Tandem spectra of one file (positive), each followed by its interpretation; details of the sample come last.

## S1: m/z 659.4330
109.1013	100 "C8H13+"
121.1009	14 "C9H13+"
133.1006	16 "C10H13+"
135.0801	38 "C9H11O+"
143.0859	17 "C11H11+"
145.1006	16 "C11H13+"
147.0799	35 "C10H11O+"
149.0958	25 "C10H13O+"
157.1004	35 "C12H13+"
159.0818	18
159.1177	16 "C12H15+"
161.0960	23 "C11H13O+"
169.1010	13 "C13H13+"
171.1164	27 "C13H15+"
173.0962	15 "C12H13O+"
173.1322	24 "C13H17+"
183.1166	13 "C14H15+"
185.1318	21 "C14H17+"
195.1170	16 "C15H15+"
197.1318	21 "C15H17+"
199.1487	19 "C15H19+"
207.1150	13
209.1329	22 "C16H17+"
211.1469	16
213.1263	40
215.1440	14 "C15H19O+"
223.1467	18
251.1801	16 "C19H23+"
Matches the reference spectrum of Fucoxanthin. Formula C42H58O6, ion [M+H]+, structure CC(=O)OC1CC(C)(C)C(=C=CC(C)=CC=CC(C)=CC=CC=C(C)C=CC=C(C)C(=O)CC23OC2(C)CC(O)CC3(C)C)C(C)(O)C1. (Prenol lipids). Eluted at 8.4 min.

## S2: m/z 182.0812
77.0387	5 "C6H5+ (C3H7NO3 lost)"
84.9601	4
91.0546	100 "C7H7+ (C2H5NO3 lost)"
92.0566	5
95.0491	46 "C6H7O+ (C3H5NO2 lost)"
97.9682	4
107.0494	19 "C7H7O+ (C2H5NO2 lost)"
113.0086	16
117.0565	4
118.0647	7
119.0493	50 "C8H7O+ (CH5NO2 lost)"
123.0034	4
123.0440	44 "C7H7O2+ (C2H5NO lost)"
131.0196	31
132.0204	5
136.0755	54 "C8H10NO+ (CH2O2 lost)"
147.0437	7 "C9H7O2+ (H2O + NH3 lost)"
149.0299	20
Formula C9H11NO3, ion [M+H]+. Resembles Tyrosine (NC(Cc1ccc(O)cc1)C(=O)O) but not peak for peak; possibly an isomer. (Carboxylic acids and derivatives). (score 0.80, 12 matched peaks). Eluted at 1.0 min.

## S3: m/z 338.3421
79.0550	20 "C6H7+"
81.0706	43 "C6H9+"
83.0861	88 "C6H11+"
93.0707	45 "C7H9+"
95.0859	73 "C7H11+"
97.0649	39 "C6H9O+"
97.1016	100 "C7H13+"
100.0758	53 "C5H10NO+"
107.0855	59 "C8H11+"
109.1016	48 "C8H13+"
111.0805	45 "C7H11O+"
111.1165	36 "C8H15+"
114.0918	57 "C6H12NO+"
121.1012	70 "C9H13+"
123.1166	20 "C9H15+"
125.0962	39 "C8H13O+"
128.1069	35 "C7H14NO+"
135.1171	86 "C10H15+"
139.1120	33 "C9H15O+ (C13H29N lost)"
142.1224	24 "C8H16NO+ (C14H28 lost)"
149.1323	65 "C11H17+ (C11H27NO lost)"
153.1270	21 "C10H17O+ (C12H27N lost)"
156.1384	17 "C9H18NO+ (C13H26 lost)"
163.1483	33 "C12H19+ (C10H25NO lost)"
296.3315	19 "C20H42N+ (C2H2O lost)"
303.3047	33 "C22H39+ (H2O + NH3 lost)"
321.3156	32 "C22H41O+ (NH3 lost)"
338.3417	54 "C22H44NO+ (precursor)"
Composition C22H44NO+; not identified further. Class: Fatty Acyls. Estimated probability 1.00. Eluted at 9.5 min.

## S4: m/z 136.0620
92.0247	17 "C4H2N3+ (CH4N2 lost)"
94.0408	4 "C4H4N3+ (CH2N2 lost)"
109.0505	5 "C4H5N4+ (HCN lost)"
119.0353	100 "C5H3N4+ (NH3 lost)"
120.0374	8
136.0617	55 "C5H6N5+ (precursor)"
Composition C5H6N5+; not identified further. Estimated probability 1.00. Eluted at 0.9 min.

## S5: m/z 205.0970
91.0539	5 "C7H7+ (C4H6N2O2 lost)"
115.0545	10 "C9H7+ (C2H6N2O2 lost)"
117.0579	15 "C8H7N+•"
118.0650	100 "C8H8N+ from *c1c[nH]c2ccccc12"
119.0697	5
130.0650	11 "C9H8N+ indolylmethyl (quinolinium)"
132.0805	23 "C9H10N+ from *Cc1c[nH]c2ccccc12"
142.0650	19 "C10H8N+ (CH5NO2 lost)"
143.0721	35 "C10H9N+•"
144.0802	38 "C10H10N+ (CH3NO2 lost)"
146.0599	86 "C9H8NO+ (C2H5NO lost)"
147.0632	8
155.0596	5
159.0909	15 "C10H11N2+ tryptophan immonium"
170.0609	19 "C11H8NO+ (H2O + NH3 lost)"
188.0697	13 "C11H10NO2+ (NH3 lost)"
[M+H]+, C11H12N2O2, NC(Cc1c[nH]c2ccccc12)C(=O)O, Tryptophan [level 2]. Compound class: Organoheterocyclic compounds > Indoles and derivatives. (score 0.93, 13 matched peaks). Eluted at 3.3 min.

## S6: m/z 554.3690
100.1146	4
144.1015	6 "C7H14NO2+"
236.1485	7 "C10H22NO5+"
290.1551	5 "C20H20NO+"
451.3033	7 "C26H43O6+ (C4H9NO2 lost)"
454.2794	11 "C24H40NO7+ (C6H12O lost)"
495.2911	4
518.3579	5
534.3477	3
536.3597	19 "C30H50NO7+ (H2O lost)"
537.3663	7 "C30H51NO7+•"
538.3857	6
540.3495	4
552.3526	9
554.3675	100 "C30H52NO8+ (precursor)"
Best ion formula, uncertain: C30H52NO8+. Estimated probability 0.60. Eluted at 5.3 min.

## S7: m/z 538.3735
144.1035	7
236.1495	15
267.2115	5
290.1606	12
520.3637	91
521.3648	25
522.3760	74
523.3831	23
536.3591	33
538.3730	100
No annotation. Eluted at 5.9 min.

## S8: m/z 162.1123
85.0292	70 "C4H5O2+ (C3H11NO lost)"
86.0334	4
88.0765	5 "C4H10NO+ (C3H6O2 lost)"
100.1129	5 "C6H14N+ (CH2O3 lost)"
102.0918	75 "C5H12NO+ (C2H4O2 lost)"
103.0389	100 "C4H7O3+ (C3H9N lost)"
103.0642	9
103.0947	7
118.0869	5 "C5H12NO2+ (C2H4O lost)"
160.0957	28
162.1119	91 "C7H16NO3+ (precursor)"
Composition C7H16NO3+; not identified further. Estimated probability 1.00. Eluted at 0.7 min.

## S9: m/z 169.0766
115.0535	24 "C9H7+ (C2H2N2 lost)"
141.0573	3 "C10H7N+•"
142.0657	6 "C10H8N+ (HCN lost)"
169.0761	100 "C11H9N2+ (precursor)"
Composition C11H9N2+; not identified further. Estimated probability 1.00. Eluted at 3.9 min.
Candidates for C11H8N2 [M+H]+, with the chance of each: Norharman, c1ccc2c(c1)[nH]c1cnccc12 11%; none of these 89%

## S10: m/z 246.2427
88.0757	8
102.0906	3
106.0861	10
202.2162	8 "C12H28NO+ (C2H4O lost)"
228.2317	21 "C14H30NO+ (H2O lost)"
229.2368	3
244.2093	3
246.2430	100 "C14H32NO2+ (precursor)"
Composition C14H32NO2+; not identified further. Class: Fatty Acyls. Estimated probability 1.00. Eluted at 5.0 min.

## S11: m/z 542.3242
86.0967	7 "C5H12N+"
104.1069	25 "C5H14NO+"
184.0732	100 "C5H15NO4P+"
185.0760	5
542.3234	10 "C28H49NO7P+ (precursor)"
Fragments are those of a lysophosphatidylcholine. Mass fits LPC 20:5, C28H48NO7P, as [M+H]+. Eluted at 6.2 min.

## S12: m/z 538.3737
236.1487	9 "C10H22NO5+"
518.3465	6
520.3625	100 "C30H50NO6+ (H2O lost)"
521.3665	29
522.3787	21
523.3833	4
536.3589	16
538.3727	13 "C30H52NO7+ (precursor)"
Level 4: C30H51NO7 | [M+H]+. Eluted at 5.7 min.

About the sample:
Organisms in the study include: Ulva, Gracilaria, Asparagopsis, Halymenia
Acquired on: maXis
Preparation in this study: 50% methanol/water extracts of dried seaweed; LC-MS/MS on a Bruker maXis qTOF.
Material: seaweed thallus
Extract: 50% methanol/water
Dataset: Macroalgae samples from Kona, HI
MassIVE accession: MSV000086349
